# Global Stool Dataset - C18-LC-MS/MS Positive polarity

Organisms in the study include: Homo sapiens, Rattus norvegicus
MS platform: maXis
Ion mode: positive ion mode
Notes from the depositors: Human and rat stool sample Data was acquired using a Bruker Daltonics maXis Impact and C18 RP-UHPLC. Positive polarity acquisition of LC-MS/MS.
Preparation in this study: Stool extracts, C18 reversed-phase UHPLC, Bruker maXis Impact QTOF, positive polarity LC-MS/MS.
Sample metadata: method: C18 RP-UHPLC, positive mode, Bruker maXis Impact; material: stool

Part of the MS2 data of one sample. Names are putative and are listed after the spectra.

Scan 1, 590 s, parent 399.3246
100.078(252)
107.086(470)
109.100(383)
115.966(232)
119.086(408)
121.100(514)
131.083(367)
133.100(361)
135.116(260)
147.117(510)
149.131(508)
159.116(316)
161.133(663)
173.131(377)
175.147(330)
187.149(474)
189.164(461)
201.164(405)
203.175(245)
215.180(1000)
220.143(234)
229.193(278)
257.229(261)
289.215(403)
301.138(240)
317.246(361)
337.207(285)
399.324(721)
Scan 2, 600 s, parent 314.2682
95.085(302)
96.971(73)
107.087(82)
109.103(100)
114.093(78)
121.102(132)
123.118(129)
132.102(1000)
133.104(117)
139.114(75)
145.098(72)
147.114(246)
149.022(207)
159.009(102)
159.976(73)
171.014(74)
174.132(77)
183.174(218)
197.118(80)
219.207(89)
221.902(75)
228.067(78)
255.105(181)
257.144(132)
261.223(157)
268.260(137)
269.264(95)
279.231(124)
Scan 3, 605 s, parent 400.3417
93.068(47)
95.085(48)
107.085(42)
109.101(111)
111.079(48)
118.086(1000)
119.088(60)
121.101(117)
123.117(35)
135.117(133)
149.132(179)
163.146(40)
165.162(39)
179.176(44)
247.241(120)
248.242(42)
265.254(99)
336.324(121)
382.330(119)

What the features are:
1 (399.3246): C27H43O2+; most likely C27H46O4 as [M+H-2H2O]+. No structure assigned. Class: Steroids and steroid derivatives. Confidence 0.71.
Candidates, with the chance of each: 3beta,7beta-Dihydroxy-5beta-cholestan-26-oic acid, CC(CCCC(C)C1CCC2C3C(O)CC4CC(O)CCC4(C)C3CCC12C)C(=O)O as [M+H-2H2O]+, p=0.20; 3-hydroxy-5-cholestenoic acid, CC(CCCC(C)C1CCC2C3CC=C4CC(O)CCC4(C)C3CCC12C)C(=O)O as [M+H-H2O]+, p=0.20; other, p=0.60
Peaks: 399.324 = C27H43O2+ precursor; 317.246 = C21H33O2+; 289.215 = C19H29O2+; 229.193 = C17H25+; 215.180 = C16H23+; 201.164 = C15H21+; 189.164 = C14H21+; 175.147 = C13H19+; 173.131 = C13H17+; 161.133 = C12H17+; 159.116 = C12H15+; 147.117 = C11H15+; 135.116 = C10H15+; 133.100 = C10H13+; 121.100 = C9H13+; 119.086 = C9H11+; 109.100 = C8H13+; 107.086 = C8H11+
2 (314.2682): Composition C18H36NO3+; not identified further.
Peaks: 279.231 = C18H31O2+; 183.174 = C12H23O+; 132.102 = C6H14NO2+; 121.102 = C9H13+; 95.085 = C7H11+
3 (400.3417): Composition C23H46NO4+; not identified further. Class: Carboxylic acids and derivatives. Confidence 1.00.
Peaks: 382.330 = C23H44NO3+; 336.324 = C22H42NO+; 265.254 = C18H33O+; 149.132 = C11H17+; 135.117 = C10H15+; 121.101 = C9H13+; 118.086 = C5H12NO2+; 109.101 = C8H13+; 107.085 = C8H11+; 95.085 = C7H11+
